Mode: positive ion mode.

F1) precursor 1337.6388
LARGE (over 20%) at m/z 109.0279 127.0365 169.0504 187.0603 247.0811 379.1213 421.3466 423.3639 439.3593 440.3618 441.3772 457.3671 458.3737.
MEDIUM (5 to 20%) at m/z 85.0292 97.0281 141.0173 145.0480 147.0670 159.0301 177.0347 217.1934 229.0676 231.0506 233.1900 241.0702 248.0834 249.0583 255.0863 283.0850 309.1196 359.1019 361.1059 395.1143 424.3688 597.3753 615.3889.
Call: Fragment formulas: 247.0811 C10H15O7+, 169.0504 C8H9O4+. Ion formula C63H101O30+; adduct and structure open. Estimated probability 0.99. Elutes at 271 s.

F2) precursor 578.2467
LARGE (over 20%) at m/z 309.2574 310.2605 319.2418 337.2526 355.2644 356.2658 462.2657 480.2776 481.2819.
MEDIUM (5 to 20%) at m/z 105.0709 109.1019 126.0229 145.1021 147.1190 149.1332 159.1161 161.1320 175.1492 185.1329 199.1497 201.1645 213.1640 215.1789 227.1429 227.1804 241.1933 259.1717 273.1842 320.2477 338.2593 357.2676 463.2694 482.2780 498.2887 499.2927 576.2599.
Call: Ion C26H44NO9S2+, likely [M+H]+ of C26H43NO9S2; structure open. Class: Steroids and steroid derivatives. Estimated probability 0.90. Elutes at 255 s.
Possible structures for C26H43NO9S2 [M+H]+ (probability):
  CC(CCC(=O)NCCS(=O)(=O)O)C1CCC2C3CCC4CC(OS(=O)(=O)O)CCC4(C)C3CC(=O)C12C (in silico), p=0.15
  not listed, p=0.85

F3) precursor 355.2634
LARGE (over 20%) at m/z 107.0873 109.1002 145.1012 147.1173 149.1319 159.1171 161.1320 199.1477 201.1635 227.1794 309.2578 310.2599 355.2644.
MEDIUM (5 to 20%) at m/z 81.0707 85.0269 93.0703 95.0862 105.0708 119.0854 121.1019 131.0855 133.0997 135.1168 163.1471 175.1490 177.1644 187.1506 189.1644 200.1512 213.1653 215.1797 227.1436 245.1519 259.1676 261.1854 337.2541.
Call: Main product ions: 309.2578 C23H33+, 149.1319 C11H17+, 145.1012 C11H13+. Ion formula C24H35O2+; adduct and structure open. Class: Steroids and steroid derivatives. Possibly formed in the source. Estimated probability 1.00. Elutes at 350 s.

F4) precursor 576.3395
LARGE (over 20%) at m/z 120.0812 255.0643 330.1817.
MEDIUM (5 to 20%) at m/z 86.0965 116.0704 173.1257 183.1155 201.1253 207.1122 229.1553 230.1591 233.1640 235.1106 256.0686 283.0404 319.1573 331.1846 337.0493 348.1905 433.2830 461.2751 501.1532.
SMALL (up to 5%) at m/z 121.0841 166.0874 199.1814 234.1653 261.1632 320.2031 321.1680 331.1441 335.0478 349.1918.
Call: Ion C29H46N5O7+, likely [M+H]+ of C29H45N5O7; structure open. Class: Polypeptides. Estimated probability 0.96. Elutes at 245 s.
Possible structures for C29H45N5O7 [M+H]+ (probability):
  CCC(C)C(NC(=O)C(CC(C)C)NC(=O)C(CO)NC(=O)C(N)Cc1ccccc1)C(=O)N1CCCC1C(=O)O (in silico), p=0.06
  CCC(C)C(NC(=O)C(N)Cc1ccccc1)C(=O)NC(CO)C(=O)NC(C(=O)N1CCCC1C(=O)O)C(C)CC (in silico), p=0.04
  not listed, p=0.90

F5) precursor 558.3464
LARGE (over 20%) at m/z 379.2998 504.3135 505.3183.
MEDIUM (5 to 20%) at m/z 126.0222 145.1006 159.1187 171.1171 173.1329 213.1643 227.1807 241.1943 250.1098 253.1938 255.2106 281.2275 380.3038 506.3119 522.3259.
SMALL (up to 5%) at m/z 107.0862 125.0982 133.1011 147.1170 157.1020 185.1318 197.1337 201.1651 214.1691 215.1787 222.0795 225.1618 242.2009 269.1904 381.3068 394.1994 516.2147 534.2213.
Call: Fragments: 504.3135 C29H46NO4S+, 379.2998 C27H39O+. Ion C29H52NO7S+, likely [M+H]+ of C29H51NO7S; structure open. Class: Steroids and steroid derivatives. Estimated probability 0.90. Elutes at 315 s.
Possible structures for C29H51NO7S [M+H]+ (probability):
  CC(CCCC(C)C1CCC2C3C(O)CC4CC(O)CCC4(C)C3CC(O)C12C)C(=O)NCCS(=O)(=O)O, p=0.44
  not listed, p=0.56

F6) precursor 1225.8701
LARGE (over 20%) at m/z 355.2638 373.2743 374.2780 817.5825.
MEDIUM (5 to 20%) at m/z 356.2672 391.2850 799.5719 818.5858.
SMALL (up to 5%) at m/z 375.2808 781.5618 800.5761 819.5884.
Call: Unassigned. Elutes at 323 s.

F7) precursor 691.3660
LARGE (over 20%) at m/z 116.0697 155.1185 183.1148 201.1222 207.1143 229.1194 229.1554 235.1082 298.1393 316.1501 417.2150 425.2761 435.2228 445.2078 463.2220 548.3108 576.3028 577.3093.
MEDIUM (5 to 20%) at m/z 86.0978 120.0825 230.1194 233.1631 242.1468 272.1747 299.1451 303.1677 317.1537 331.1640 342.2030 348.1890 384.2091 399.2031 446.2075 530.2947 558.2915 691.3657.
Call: Main product ions: 576.3028 C28H42N5O8+, 316.1501 C13H22N3O6+, 298.1393 C13H20N3O5+. Ion C33H51N6O10+, likely [M+H]+ of C33H50N6O10; structure open. Class: Polypeptides. Estimated probability 0.98. Elutes at 253 s.
Possible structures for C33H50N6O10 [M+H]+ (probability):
  CCC(C)C(NC(=O)C(Cc1ccccc1)NC(=O)C(CO)NC(=O)C(CC(C)C)NC(=O)C(N)CC(=O)O)C(=O)N1CCCC1C(=O)O (in silico), p=0.07
  CCC(C)C(NC(=O)C(N)CC(=O)O)C(=O)NC(CO)C(=O)NC(Cc1ccccc1)C(=O)NC(C(=O)N1CCCC1C(=O)O)C(C)CC (in silico), p=0.04
  not listed, p=0.89

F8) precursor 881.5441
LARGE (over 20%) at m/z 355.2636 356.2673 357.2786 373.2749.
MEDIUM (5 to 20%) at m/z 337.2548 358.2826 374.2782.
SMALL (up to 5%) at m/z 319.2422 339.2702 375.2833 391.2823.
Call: Not annotated. Elutes at 325 s.

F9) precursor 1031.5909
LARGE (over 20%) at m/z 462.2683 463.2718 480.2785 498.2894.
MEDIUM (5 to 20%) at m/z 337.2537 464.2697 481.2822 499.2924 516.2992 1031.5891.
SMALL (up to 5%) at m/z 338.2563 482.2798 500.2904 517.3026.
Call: Peaks explained: 498.2894 C26H44NO6S+, 480.2785 C26H42NO5S+, 462.2683 C26H40NO4S+, 337.2537 C24H33O+. Ion formula C52H91N2O14S2+; adduct and structure open. Class: Steroids and steroid derivatives. Estimated probability 1.00. Elutes at 279 s.

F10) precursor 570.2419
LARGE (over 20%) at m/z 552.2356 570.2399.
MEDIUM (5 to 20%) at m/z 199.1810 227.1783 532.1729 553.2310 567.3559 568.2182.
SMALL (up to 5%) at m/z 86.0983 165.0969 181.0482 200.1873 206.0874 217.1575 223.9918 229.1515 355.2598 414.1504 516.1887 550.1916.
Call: Unknown. Elutes at 262 s.

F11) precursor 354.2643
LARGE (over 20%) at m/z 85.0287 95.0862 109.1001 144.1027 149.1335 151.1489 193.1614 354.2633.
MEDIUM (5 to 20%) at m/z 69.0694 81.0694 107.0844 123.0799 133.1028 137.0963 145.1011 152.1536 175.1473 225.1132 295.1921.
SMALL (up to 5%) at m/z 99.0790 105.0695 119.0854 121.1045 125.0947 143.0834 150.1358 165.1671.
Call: Peaks explained: 151.1489 C11H19+, 149.1335 C11H17+, 144.1027 C7H14NO2+, 95.0862 C7H11+, 85.0287 C4H5O2+, 81.0694 C6H9+. acylcarnitine; CAR 13:2; C20H35NO4; [M+H]+. Elutes at 312 s.

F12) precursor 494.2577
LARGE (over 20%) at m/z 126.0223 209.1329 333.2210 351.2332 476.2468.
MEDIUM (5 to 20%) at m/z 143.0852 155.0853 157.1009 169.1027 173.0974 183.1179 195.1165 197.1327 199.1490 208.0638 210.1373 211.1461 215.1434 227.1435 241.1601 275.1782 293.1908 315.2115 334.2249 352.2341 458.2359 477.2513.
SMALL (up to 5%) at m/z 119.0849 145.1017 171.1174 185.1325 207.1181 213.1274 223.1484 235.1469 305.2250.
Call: Peaks explained: 476.2468 C26H38NO5S+, 351.2332 C24H31O2+, 333.2210 C24H29O+, 227.1435 C16H19O+, 209.1329 C16H17+, 126.0223 C2H8NO3S+. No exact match. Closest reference: taurohyocholic acid, CC(CCC(=O)NCCS(=O)(=O)O)C1CCC2C3C(O)C(O)C4CC(O)CCC4(C)C3CCC12C ([M+H-H2O]+ 498.2884), shifted by -4.0313 (-H4). That gives C26H40NO6S+. Treat the relationship as a lead only. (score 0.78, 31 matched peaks). Elutes at 276 s.

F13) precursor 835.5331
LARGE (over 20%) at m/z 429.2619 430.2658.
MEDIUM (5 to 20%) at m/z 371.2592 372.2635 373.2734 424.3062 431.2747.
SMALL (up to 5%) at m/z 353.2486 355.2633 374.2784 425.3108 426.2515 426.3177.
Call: Fragments: 429.2619 C24H38NaO5+, 371.2592 C24H35O3+. Ion formula probably C48H76NaO10+. Class: Steroids and steroid derivatives. Estimated probability 0.85. Elutes at 320 s.

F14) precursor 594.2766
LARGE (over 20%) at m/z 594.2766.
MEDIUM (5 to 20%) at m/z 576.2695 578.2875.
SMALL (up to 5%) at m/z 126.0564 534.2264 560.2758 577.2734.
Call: No confident match or formula. Elutes at 317 s.

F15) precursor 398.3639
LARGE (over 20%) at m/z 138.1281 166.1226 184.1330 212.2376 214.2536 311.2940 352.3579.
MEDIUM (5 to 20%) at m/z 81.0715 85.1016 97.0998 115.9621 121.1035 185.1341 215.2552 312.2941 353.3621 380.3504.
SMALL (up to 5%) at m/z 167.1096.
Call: Assigned ions: 352.3579 C23H46NO+, 214.2536 C14H32N+, 212.2376 C14H30N+, 184.1330 C10H18NO2+, 166.1226 C10H16NO+, 138.1281 C9H16N+. Ion C24H48NO3+, likely [M+H]+ of C24H47NO3; structure open. Class: Fatty Acyls. Estimated probability 0.79. Elutes at 491 s.
Possible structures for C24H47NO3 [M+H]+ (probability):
  CCCCCCCCCCCCCCNC(=O)CCCCCCCCC(=O)O (in silico), p=0.20
  not listed, p=0.80

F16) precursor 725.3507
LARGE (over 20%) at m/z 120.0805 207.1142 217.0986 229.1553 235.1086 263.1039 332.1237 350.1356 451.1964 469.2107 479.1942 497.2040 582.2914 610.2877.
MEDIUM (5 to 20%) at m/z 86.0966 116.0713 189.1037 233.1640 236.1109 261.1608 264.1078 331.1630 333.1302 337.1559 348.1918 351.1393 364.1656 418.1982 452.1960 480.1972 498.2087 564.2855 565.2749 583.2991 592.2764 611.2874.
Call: Assigned ions: 350.1356 C16H20N3O6+, 332.1237 C16H18N3O5+, 235.1086 C12H15N2O3+, 120.0805 C8H10N+. Ion C36H49N6O10+, likely [M+H]+ of C36H48N6O10; structure open. Estimated probability 0.99. Elutes at 259 s.

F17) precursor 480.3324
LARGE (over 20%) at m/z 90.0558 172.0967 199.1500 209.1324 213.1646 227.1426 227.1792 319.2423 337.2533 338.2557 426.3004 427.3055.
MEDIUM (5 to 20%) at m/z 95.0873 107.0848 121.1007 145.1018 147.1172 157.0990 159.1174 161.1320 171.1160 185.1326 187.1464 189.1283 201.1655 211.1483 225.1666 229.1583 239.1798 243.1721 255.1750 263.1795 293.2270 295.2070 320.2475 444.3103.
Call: [M+H]+, C27H45NO6, CC(NC(=O)CCC(C)C1CCC2C3C(O)CC4CC(O)CCC4(C)C3CC(O)C12C)C(=O)O, Ala-CA [level 2]. Elutes at 307 s.

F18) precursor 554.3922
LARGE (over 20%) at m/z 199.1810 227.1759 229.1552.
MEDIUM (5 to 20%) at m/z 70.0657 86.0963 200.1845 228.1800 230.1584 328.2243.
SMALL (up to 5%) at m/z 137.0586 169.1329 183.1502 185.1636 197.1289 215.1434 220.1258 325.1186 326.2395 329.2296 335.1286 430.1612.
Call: Assigned ions: 229.1552 C11H21N2O3+, 227.1759 C12H23N2O2+, 199.1810 C11H23N2O+. Ion C28H52N5O6+, likely [M+H]+ of C28H51N5O6; structure open. Class: Polypeptides. Estimated probability 0.98. Elutes at 241 s.

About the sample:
Species: Acinonyx jubatus
Mass spectrometer: maXis
Study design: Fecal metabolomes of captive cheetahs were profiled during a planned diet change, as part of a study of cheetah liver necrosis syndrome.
Treatment: diet transition phase 2
Method: C18 UHPLC, maXis Q-TOF, positive mode
Material: feces
Extract: 50% methanol
Title: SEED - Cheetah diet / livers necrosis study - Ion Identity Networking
Tags: cheetah, liver, diet, food, fecal
